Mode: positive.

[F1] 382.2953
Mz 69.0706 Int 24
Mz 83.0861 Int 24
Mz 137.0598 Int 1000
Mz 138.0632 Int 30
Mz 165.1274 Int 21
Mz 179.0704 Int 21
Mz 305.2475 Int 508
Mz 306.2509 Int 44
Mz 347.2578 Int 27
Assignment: Ion formula probably C22H40NO4+. Collision energy 27.5.
Peaks: 137.0598 C8H9O2+; 305.2475 C20H33O2+

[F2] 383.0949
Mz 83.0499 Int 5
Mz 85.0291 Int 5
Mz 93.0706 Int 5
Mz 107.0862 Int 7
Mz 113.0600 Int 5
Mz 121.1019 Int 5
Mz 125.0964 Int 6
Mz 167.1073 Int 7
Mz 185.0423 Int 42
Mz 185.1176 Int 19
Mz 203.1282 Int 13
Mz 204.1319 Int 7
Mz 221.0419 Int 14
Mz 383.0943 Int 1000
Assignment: Ion C15H20NaO10+, likely [M+Na]+ of C15H20O10; structure open. Collision energy 27.5.
Ranked candidates for C15H20O10 [M+Na]+: Glucosyringic acid, COc1cc(C(=O)O)cc(OC)c1OC1OC(CO)C(O)C(O)C1O: 0.15; Benzoic acid + 1O, 2MeO, O-Hex, COc1cc(C(=O)OC2OC(CO)C(O)C(O)C2O)cc(OC)c1O: 0.09; COc1cc(C(=O)OC2OC(CO)C(O)C(O)C2O)cc(O)c1OC: 0.03; none of these: 0.73
Peaks: 83.0499 C5H7O+; 85.0291 C4H5O2+; 93.0706 C7H9+; 107.0862 C8H11+; 113.0600 C6H9O2+; 121.1019 C9H13+; 125.0964 C8H13O+; 167.1073 C10H15O2+; 185.0423 C6H10NaO5+; 185.1176 C10H17O3+; 221.0419 C9H10NaO5+; 383.0943 precursor

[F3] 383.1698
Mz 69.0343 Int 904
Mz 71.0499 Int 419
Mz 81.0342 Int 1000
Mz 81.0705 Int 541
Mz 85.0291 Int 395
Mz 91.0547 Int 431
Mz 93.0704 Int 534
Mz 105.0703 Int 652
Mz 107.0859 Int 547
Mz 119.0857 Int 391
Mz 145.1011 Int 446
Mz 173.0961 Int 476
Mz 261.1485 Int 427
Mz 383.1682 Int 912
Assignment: The ion is C19H27O8+. Collision energy 27.5.
Peaks: 69.0343 C4H5O+; 71.0499 C4H7O+; 81.0342 C5H5O+; 81.0705 C6H9+; 85.0291 C4H5O2+; 91.0547 C7H7+; 93.0704 C7H9+; 105.0703 C8H9+; 107.0859 C8H11+; 119.0857 C9H11+; 145.1011 C11H13+; 173.0961 C12H13O+; 261.1485 C16H21O3+; 383.1682 precursor

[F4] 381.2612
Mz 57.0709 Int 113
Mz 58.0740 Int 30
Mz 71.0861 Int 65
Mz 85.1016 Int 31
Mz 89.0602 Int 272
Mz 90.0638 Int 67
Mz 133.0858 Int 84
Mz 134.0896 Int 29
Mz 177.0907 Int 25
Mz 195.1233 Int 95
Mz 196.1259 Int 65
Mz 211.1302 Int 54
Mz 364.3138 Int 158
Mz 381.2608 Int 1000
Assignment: Ion C20H38NaO5+, likely [M+Na]+ of C20H38O5; structure open. Collision energy 27.5.
Peaks: 57.0709 C4H9+; 71.0861 C5H11+; 85.1016 C6H13+; 177.0907 C11H13O2+; 195.1233 C8H19O5+; 211.1302 C10H20NaO3+; 381.2608 precursor

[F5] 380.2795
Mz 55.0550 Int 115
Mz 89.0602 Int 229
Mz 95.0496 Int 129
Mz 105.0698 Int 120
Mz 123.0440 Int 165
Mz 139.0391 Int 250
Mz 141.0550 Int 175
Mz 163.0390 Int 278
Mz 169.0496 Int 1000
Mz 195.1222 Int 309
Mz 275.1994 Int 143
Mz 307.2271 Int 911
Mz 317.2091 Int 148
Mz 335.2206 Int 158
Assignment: The ion is C22H38NO4+. Collision energy 27.5.
Ranked candidates for C22H34O4 [M+NH4]+: CCCCCCCCCCCCCC=CC1=C(O)C(=O)C=C(OC)C1=O: 0.32; none of these: 0.68
Peaks: 55.0550 C4H7+; 95.0496 C6H7O+; 105.0698 C8H9+; 123.0440 C7H7O2+; 139.0391 C7H7O3+; 141.0550 C7H9O3+; 163.0390 C9H7O3+; 169.0496 C8H9O4+; 307.2271 C19H31O3+

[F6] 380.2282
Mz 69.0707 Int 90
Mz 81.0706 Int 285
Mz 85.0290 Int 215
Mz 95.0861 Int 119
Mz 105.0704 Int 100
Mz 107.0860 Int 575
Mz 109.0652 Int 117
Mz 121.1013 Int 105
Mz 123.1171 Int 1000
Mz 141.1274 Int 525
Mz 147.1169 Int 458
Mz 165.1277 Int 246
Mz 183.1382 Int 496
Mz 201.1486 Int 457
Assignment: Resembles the [M+NH4]+ spectrum of 2-[2-[(Z)-pent-2-enyl]-3-[3,4,5-trihydroxy-6-(hydroxymethyl)oxan-2-yl]oxycyclopentyl]acetic acid (CCC=CCC1C(CC(=O)O)CCC1OC1OC(CO)C(O)C(O)C1O, m/z 392.2279); the precursor differs by -C. Formula C17H30O8, [M+NH4]+. Treat the relationship as a lead only. Collision energy 27.5.
Peaks: 69.0707 C5H9+; 81.0706 C6H9+; 85.0290 C4H5O2+; 95.0861 C7H11+; 105.0704 C8H9+; 107.0860 C8H11+; 109.0652 C7H9O+; 121.1013 C9H13+; 123.1171 C9H15+; 141.1274 C9H17O+; 147.1169 C11H15+; 165.1277 C11H17O+; 183.1382 C11H19O2+

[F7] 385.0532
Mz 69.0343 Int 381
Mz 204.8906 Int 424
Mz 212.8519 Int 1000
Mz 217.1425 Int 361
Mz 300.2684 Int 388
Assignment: Unknown. Collision energy 27.5.

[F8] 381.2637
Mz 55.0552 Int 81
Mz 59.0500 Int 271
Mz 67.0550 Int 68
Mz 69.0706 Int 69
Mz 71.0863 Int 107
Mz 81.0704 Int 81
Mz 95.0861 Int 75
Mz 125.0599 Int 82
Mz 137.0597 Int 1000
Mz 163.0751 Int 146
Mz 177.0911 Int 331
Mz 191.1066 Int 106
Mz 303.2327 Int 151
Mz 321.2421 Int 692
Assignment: Ion C22H37O5+, likely [M+H]+ of C22H36O5; structure open. Collision energy 27.5.
Peaks: 55.0552 C4H7+; 59.0500 C3H7O+; 67.0550 C5H7+; 69.0706 C5H9+; 71.0863 C5H11+; 81.0704 C6H9+; 95.0861 C7H11+; 125.0599 C7H9O2+; 137.0597 C8H9O2+; 163.0751 C10H11O2+; 177.0911 C11H13O2+; 191.1066 C12H15O2+; 303.2327 C20H31O2+; 321.2421 C20H33O3+

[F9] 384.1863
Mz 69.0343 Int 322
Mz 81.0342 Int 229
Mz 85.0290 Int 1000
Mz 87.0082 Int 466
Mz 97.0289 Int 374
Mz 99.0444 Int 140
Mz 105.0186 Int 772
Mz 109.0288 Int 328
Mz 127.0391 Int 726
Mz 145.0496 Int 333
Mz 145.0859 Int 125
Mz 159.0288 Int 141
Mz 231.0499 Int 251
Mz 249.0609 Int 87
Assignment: Ion C15H30NO10+, likely [M+NH4]+ of C15H26O10; structure open. Collision energy 27.5.
Ranked candidates for C15H26O10 [M+NH4]+: CCCCOCCOC1OC(COC(=O)CC(=O)O)C(O)C(O)C1O (in silico): 0.19; none of these: 0.81
Peaks: 69.0343 C4H5O+; 81.0342 C5H5O+; 85.0290 C4H5O2+; 87.0082 C3H3O3+; 97.0289 C5H5O2+; 99.0444 C5H7O2+; 105.0186 C3H5O4+; 109.0288 C6H5O2+; 127.0391 C6H7O3+; 145.0496 C6H9O4+; 145.0859 C7H13O3+; 159.0288 C6H7O5+

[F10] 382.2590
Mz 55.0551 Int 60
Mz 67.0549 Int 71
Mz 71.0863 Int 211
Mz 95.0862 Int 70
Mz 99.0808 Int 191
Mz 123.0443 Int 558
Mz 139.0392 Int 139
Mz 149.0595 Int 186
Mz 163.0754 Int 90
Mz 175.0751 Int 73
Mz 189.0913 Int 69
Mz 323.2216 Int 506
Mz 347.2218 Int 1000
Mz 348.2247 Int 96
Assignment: Ion C21H36NO5+, likely [M+NH4]+ of C21H32O5; structure open. Collision energy 27.5.
Peaks: 55.0551 C4H7+; 67.0549 C5H7+; 71.0863 C5H11+; 95.0862 C7H11+; 99.0808 C6H11O+; 123.0443 C7H7O2+; 139.0392 C7H7O3+; 149.0595 C9H9O2+; 163.0754 C10H11O2+; 175.0751 C11H11O2+; 189.0913 C12H13O2+; 323.2216 C19H31O4+; 347.2218 C21H31O4+

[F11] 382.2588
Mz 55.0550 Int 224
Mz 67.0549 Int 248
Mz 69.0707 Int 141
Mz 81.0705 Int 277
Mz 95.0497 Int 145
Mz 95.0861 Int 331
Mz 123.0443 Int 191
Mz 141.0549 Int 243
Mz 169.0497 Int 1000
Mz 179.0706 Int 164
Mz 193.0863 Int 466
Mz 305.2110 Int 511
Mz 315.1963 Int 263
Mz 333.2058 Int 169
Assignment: Ion C21H36NO5+, likely [M+NH4]+ of C21H32O5; structure open. Collision energy 27.5.
Ranked candidates for C21H32O5 [M+NH4]+: CCCCC1OC1CCCCCCCC1=C(OC)C(=O)C=C(OC)C1=O: 0.15; COC1=CC(=O)C(O)=C(CCCCCCCCCCCCC(C)=O)C1=O (in silico): 0.11; CCCCCCCCCCCCC1=C(OC(C)=O)C(=O)C=C(OC)C1=O (in silico): 0.04; none of these: 0.70
Peaks: 55.0550 C4H7+; 67.0549 C5H7+; 69.0707 C5H9+; 81.0705 C6H9+; 95.0497 C6H7O+; 95.0861 C7H11+; 123.0443 C7H7O2+; 141.0549 C7H9O3+; 169.0497 C8H9O4+; 179.0706 C10H11O3+; 193.0863 C11H13O3+; 305.2110 C19H29O3+; 315.1963 C20H27O3+; 333.2058 C20H29O4+

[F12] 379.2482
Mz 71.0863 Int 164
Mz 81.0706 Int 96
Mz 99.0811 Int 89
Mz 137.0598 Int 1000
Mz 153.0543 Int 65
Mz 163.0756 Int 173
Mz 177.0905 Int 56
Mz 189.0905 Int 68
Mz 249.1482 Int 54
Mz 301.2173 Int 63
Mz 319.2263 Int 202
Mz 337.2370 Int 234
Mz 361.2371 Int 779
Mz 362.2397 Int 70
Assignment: The ion is C22H35O5+. Collision energy 27.5.
Peaks: 71.0863 C5H11+; 81.0706 C6H9+; 99.0811 C6H11O+; 137.0598 C8H9O2+; 153.0543 C8H9O3+; 163.0756 C10H11O2+; 177.0905 C11H13O2+; 189.0905 C12H13O2+; 249.1482 C15H21O3+; 301.2173 C20H29O2+; 319.2263 C20H31O3+; 337.2370 C20H33O4+; 361.2371 C22H33O4+

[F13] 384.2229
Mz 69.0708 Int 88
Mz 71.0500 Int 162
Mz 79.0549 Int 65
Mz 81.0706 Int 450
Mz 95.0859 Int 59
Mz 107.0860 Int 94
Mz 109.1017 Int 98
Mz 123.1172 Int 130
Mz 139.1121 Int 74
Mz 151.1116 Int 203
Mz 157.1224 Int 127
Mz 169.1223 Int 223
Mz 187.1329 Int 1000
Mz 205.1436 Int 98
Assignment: Ion C16H34NO9+, likely [M+NH4]+ of C16H30O9; structure open. Collision energy 27.5.
Peaks: 69.0708 C5H9+; 71.0500 C4H7O+; 79.0549 C6H7+; 81.0706 C6H9+; 95.0859 C7H11+; 107.0860 C8H11+; 109.1017 C8H13+; 123.1172 C9H15+; 139.1121 C9H15O+; 151.1116 C10H15O+; 157.1224 C9H17O2+; 169.1223 C10H17O2+; 187.1329 C10H19O3+; 205.1436 C10H21O4+

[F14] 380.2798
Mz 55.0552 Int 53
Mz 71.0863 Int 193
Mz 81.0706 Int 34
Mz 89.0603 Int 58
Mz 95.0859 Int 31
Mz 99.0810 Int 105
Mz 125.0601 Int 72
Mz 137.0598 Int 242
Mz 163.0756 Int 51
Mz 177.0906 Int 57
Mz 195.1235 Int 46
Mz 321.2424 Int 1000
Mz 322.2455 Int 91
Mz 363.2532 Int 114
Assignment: Ion C22H38NO4+, likely [M+NH4]+ of C22H34O4; structure open. Collision energy 27.5.
Peaks: 55.0552 C4H7+; 71.0863 C5H11+; 99.0810 C6H11O+; 125.0601 C7H9O2+; 137.0598 C8H9O2+; 163.0756 C10H11O2+; 177.0906 C11H13O2+; 321.2424 C20H33O3+; 363.2532 C22H35O4+

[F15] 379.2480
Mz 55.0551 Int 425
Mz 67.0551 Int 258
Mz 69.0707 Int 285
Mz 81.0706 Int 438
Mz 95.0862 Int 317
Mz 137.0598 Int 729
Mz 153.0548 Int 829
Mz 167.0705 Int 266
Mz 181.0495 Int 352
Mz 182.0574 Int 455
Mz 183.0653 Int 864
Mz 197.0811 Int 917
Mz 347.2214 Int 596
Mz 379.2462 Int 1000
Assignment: Ion C22H35O5+, likely [M+H]+ of C22H34O5; structure open. Collision energy 27.5.
Ranked candidates for C22H34O5 [M+H]+: COC1=C(OC)C(=O)C(CCCCCCCCCCCC(C)=O)=C(C)C1=O (in silico): 0.08; COC1=C(C)C(=O)C(OC)=C(CCCCCCCCCCCC(C)=O)C1=O (in silico): 0.03; none of these: 0.89
Peaks: 55.0551 C4H7+; 67.0551 C5H7+; 69.0707 C5H9+; 81.0706 C6H9+; 95.0862 C7H11+; 137.0598 C8H9O2+; 153.0548 C8H9O3+; 167.0705 C9H11O3+; 181.0495 C9H9O4+; 182.0574 C9H10O4+•; 183.0653 C9H11O4+; 197.0811 C10H13O4+; 347.2214 C21H31O4+; 379.2462 precursor

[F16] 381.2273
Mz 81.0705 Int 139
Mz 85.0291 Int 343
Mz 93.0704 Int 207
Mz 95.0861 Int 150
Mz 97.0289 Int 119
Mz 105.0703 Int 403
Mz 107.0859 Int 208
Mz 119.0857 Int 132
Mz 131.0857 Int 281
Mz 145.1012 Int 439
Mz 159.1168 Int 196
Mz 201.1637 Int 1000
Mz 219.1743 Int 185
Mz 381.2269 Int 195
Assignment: The ion is C21H33O6+. Likely class: Prenol lipids. Collision energy 27.5.
Peaks: 81.0705 C6H9+; 85.0291 C4H5O2+; 93.0704 C7H9+; 95.0861 C7H11+; 97.0289 C5H5O2+; 105.0703 C8H9+; 107.0859 C8H11+; 119.0857 C9H11+; 131.0857 C10H11+; 145.1012 C11H13+; 159.1168 C12H15+; 201.1637 C15H21+; 219.1743 C15H23O+; 381.2269 precursor

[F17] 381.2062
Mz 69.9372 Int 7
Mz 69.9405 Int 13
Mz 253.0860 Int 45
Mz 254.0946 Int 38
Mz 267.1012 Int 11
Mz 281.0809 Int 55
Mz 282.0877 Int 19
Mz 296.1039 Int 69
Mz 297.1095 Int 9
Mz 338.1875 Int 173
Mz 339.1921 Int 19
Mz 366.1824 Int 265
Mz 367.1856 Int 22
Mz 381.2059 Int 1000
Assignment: Ion formula probably C24H29O4+. Collision energy 27.5.
Peaks: 253.0860 C16H13O3+; 254.0946 C16H14O3+•; 267.1012 C17H15O3+; 281.0809 C17H13O4+; 296.1039 C18H16O4+•; 338.1875 C22H26O3+•; 366.1824 C23H26O4+•; 381.2059 precursor

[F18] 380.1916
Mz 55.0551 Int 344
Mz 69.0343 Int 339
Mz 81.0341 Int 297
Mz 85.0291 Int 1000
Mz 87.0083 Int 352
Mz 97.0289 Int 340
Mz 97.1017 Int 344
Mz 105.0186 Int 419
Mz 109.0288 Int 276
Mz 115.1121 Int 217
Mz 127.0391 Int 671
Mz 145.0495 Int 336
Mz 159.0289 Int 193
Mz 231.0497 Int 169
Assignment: Ion C16H30NO9+, likely [M+NH4]+ of C16H26O9; structure open. Collision energy 27.5.
Peaks: 55.0551 C4H7+; 69.0343 C4H5O+; 81.0341 C5H5O+; 85.0291 C4H5O2+; 87.0083 C3H3O3+; 97.0289 C5H5O2+; 97.1017 C7H13+; 105.0186 C3H5O4+; 109.0288 C6H5O2+; 115.1121 C7H15O+; 127.0391 C6H7O3+; 145.0495 C6H9O4+; 159.0289 C6H7O5+

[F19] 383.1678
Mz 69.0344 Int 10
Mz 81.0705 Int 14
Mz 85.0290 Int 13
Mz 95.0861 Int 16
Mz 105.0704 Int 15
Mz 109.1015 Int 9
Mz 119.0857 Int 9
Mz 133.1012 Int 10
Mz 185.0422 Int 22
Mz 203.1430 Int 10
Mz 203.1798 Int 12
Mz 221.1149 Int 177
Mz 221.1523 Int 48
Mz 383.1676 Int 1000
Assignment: Ion C17H28NaO8+, likely [M+Na]+ of C17H28O8; structure open. Collision energy 27.5.
Peaks: 69.0344 C4H5O+; 81.0705 C6H9+; 85.0290 C4H5O2+; 95.0861 C7H11+; 105.0704 C8H9+; 109.1015 C8H13+; 119.0857 C9H11+; 133.1012 C10H13+; 185.0422 C6H10NaO5+; 203.1430 C14H19O+; 203.1798 C15H23+; 221.1149 C11H18NaO3+; 221.1523 C12H22NaO2+; 383.1676 precursor

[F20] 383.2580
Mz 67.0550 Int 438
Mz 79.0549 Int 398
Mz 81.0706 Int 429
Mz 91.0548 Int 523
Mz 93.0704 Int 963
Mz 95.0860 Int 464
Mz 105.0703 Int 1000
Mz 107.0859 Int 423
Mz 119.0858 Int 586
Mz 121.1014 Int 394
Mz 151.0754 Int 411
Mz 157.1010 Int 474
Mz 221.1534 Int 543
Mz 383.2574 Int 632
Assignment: Ion C25H35O3+, likely [M+H]+ of C25H34O3; structure open. Collision energy 27.5.
Ranked candidates for C25H34O3 [M+H]+: 5,6-epoxy-3-hydroxy-5,6-dihydro-12'-apo-beta-caroten-12'-al, CC(C=O)=CC=CC=C(C)C=CC=C(C)C=CC12OC1(C)CC(O)CC2(C)C: 0.25; CC(C=O)=CC=CC=C(C)C=CC=C(C)C=C=C1C(C)(C)CC(O)CC1(C)O: 0.04; CC(C=CC=C(C)C=CC1=C(C)C(=O)C(O)CC1(C)C)=CC=CC=C(C)CO (in silico): 0.03; none of these: 0.68
Peaks: 67.0550 C5H7+; 79.0549 C6H7+; 81.0706 C6H9+; 91.0548 C7H7+; 93.0704 C7H9+; 95.0860 C7H11+; 105.0703 C8H9+; 107.0859 C8H11+; 119.0858 C9H11+; 121.1014 C9H13+; 151.0754 C9H11O2+; 157.1010 C12H13+; 221.1534 C14H21O2+; 383.2574 precursor

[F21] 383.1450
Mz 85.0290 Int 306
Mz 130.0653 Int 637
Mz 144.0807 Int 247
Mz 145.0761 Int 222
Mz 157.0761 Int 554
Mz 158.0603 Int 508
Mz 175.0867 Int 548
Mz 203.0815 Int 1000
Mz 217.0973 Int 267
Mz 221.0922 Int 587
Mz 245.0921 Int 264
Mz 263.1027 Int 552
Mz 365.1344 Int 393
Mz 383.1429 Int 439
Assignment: Ion C17H23N2O8+, likely [M+H]+ of C17H22N2O8; structure open. Collision energy 27.5.
Peaks: 85.0290 C4H5O2+; 130.0653 C9H8N+; 144.0807 C10H10N+; 145.0761 C9H9N2+; 157.0761 C10H9N2+; 158.0603 C10H8NO+; 175.0867 C10H11N2O+; 203.0815 C11H11N2O2+; 217.0973 C12H13N2O2+; 221.0922 C11H13N2O3+; 245.0921 C13H13N2O3+; 263.1027 C13H15N2O4+; 365.1344 C17H21N2O7+; 383.1429 precursor

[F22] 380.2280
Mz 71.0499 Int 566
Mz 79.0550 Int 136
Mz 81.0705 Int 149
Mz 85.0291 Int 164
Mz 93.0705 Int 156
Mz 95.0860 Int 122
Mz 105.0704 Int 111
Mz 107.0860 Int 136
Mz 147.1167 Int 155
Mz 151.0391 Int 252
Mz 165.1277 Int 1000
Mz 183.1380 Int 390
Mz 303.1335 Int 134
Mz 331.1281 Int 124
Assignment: Ion C17H34NO8+, likely [M+NH4]+ of C17H30O8; structure open. Collision energy 27.5.
Peaks: 71.0499 C4H7O+; 79.0550 C6H7+; 81.0705 C6H9+; 85.0291 C4H5O2+; 93.0705 C7H9+; 95.0860 C7H11+; 105.0704 C8H9+; 107.0860 C8H11+; 147.1167 C11H15+; 151.0391 C8H7O3+; 165.1277 C11H17O+; 183.1380 C11H19O2+

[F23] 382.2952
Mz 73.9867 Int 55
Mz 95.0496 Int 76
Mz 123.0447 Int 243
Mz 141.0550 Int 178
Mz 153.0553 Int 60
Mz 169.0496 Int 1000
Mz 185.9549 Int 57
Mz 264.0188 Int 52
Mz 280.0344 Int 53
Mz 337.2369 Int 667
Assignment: The ion is C22H40NO4+. Collision energy 27.5.
Ranked candidates for C22H36O4 [M+NH4]+: 2-hydroxy-5-methoxy-3-pentadecyl[1,4]benzoquinone, CCCCCCCCCCCCCCCC1=C(O)C(=O)C=C(OC)C1=O: 0.18; CCCCCCCCCCCCCCCC1=C(O)C(=O)C(C)=C(O)C1=O: 0.04; none of these: 0.78
Peaks: 95.0496 C6H7O+; 123.0447 C7H7O2+; 141.0550 C7H9O3+; 153.0553 C8H9O3+; 169.0496 C8H9O4+; 337.2369 C20H33O4+

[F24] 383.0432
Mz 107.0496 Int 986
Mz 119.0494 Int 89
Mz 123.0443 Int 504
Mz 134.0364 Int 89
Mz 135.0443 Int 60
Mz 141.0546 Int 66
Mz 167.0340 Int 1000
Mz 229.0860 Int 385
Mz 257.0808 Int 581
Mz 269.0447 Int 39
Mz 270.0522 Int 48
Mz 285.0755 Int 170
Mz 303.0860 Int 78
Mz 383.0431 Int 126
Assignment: Ion C16H15O9S+, likely [M+H]+ of C16H14O9S; structure open. Collision energy 27.5.
Peaks: 107.0496 C7H7O+; 119.0494 C8H7O+; 123.0443 C7H7O2+; 135.0443 C8H7O2+; 141.0546 C7H9O3+; 167.0340 C8H7O4+; 229.0860 C14H13O3+; 257.0808 C15H13O4+; 285.0755 C16H13O5+; 303.0860 C16H15O6+; 383.0431 precursor

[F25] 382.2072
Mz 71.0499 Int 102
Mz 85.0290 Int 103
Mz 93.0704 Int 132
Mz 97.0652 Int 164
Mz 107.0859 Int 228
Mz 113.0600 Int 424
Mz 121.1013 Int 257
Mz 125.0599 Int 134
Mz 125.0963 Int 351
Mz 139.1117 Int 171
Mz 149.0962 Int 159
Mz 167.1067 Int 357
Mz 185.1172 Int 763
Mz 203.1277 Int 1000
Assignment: Ion C16H32NO9+, likely [M+NH4]+ of C16H28O9; structure open. Collision energy 27.5.
Peaks: 71.0499 C4H7O+; 85.0290 C4H5O2+; 93.0704 C7H9+; 97.0652 C6H9O+; 107.0859 C8H11+; 113.0600 C6H9O2+; 121.1013 C9H13+; 125.0599 C7H9O2+; 125.0963 C8H13O+; 139.1117 C9H15O+; 149.0962 C10H13O+; 167.1067 C10H15O2+; 185.1172 C10H17O3+; 203.1277 C10H19O4+

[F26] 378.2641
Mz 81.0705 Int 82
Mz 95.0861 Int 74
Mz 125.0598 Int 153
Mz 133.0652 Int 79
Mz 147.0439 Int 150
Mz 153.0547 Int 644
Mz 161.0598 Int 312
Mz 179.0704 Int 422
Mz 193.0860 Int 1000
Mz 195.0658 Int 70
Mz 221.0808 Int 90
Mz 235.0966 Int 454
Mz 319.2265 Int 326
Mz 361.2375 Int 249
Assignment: The ion is C22H36NO4+. Collision energy 27.5.
Peaks: 81.0705 C6H9+; 95.0861 C7H11+; 125.0598 C7H9O2+; 133.0652 C9H9O+; 147.0439 C9H7O2+; 153.0547 C8H9O3+; 161.0598 C10H9O2+; 179.0704 C10H11O3+; 193.0860 C11H13O3+; 195.0658 C10H11O4+; 221.0808 C12H13O4+; 235.0966 C13H15O4+; 319.2265 C20H31O3+; 361.2375 C22H33O4+

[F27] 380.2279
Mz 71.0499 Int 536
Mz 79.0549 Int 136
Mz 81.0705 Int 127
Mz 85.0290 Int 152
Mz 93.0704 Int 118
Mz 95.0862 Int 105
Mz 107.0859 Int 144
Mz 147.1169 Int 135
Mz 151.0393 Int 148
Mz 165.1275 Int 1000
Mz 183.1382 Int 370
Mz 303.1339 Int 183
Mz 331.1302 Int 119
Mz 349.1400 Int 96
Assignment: Ion C17H34NO8+, likely [M+NH4]+ of C17H30O8; structure open. Collision energy 27.5.
Peaks: 71.0499 C4H7O+; 79.0549 C6H7+; 81.0705 C6H9+; 85.0290 C4H5O2+; 93.0704 C7H9+; 95.0862 C7H11+; 107.0859 C8H11+; 147.1169 C11H15+; 151.0393 C8H7O3+; 165.1275 C11H17O+; 183.1382 C11H19O2+

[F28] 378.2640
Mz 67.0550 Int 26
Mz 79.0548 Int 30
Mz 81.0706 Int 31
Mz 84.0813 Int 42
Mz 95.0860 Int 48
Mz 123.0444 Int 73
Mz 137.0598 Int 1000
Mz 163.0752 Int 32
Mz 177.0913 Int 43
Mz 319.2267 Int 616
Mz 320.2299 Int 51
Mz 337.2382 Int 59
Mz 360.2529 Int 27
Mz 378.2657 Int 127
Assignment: The ion is C22H36NO4+. Collision energy 27.5.
Peaks: 84.0813 C5H10N+; 95.0860 C7H11+; 123.0444 C7H7O2+; 137.0598 C8H9O2+; 177.0913 C11H13O2+; 319.2267 C20H31O3+; 337.2382 C20H33O4+; 378.2657 precursor

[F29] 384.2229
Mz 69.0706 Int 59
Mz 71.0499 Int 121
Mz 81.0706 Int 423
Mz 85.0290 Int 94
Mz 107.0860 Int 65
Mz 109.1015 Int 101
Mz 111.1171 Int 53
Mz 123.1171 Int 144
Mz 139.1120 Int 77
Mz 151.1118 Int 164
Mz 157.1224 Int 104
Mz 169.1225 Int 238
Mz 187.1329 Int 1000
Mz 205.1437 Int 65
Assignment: Ion C16H34NO9+, likely [M+NH4]+ of C16H30O9; structure open. Collision energy 27.5.
Peaks: 69.0706 C5H9+; 71.0499 C4H7O+; 81.0706 C6H9+; 85.0290 C4H5O2+; 107.0860 C8H11+; 109.1015 C8H13+; 111.1171 C8H15+; 123.1171 C9H15+; 139.1120 C9H15O+; 151.1118 C10H15O+; 157.1224 C9H17O2+; 169.1225 C10H17O2+; 187.1329 C10H19O3+; 205.1437 C10H21O4+

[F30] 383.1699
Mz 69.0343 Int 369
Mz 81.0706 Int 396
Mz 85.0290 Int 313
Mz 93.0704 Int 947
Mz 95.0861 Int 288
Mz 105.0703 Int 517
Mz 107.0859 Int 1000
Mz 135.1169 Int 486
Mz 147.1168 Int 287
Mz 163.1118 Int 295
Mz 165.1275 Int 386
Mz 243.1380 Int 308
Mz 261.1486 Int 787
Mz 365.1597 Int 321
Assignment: The ion is C19H27O8+. Collision energy 27.5.
Peaks: 69.0343 C4H5O+; 81.0706 C6H9+; 85.0290 C4H5O2+; 93.0704 C7H9+; 95.0861 C7H11+; 105.0703 C8H9+; 107.0859 C8H11+; 135.1169 C10H15+; 147.1168 C11H15+; 163.1118 C11H15O+; 165.1275 C11H17O+; 243.1380 C16H19O2+; 261.1486 C16H21O3+; 365.1597 C19H25O7+

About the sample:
Species named by the depositors: Ardisia japonica
Instrument: Q Exactive
Data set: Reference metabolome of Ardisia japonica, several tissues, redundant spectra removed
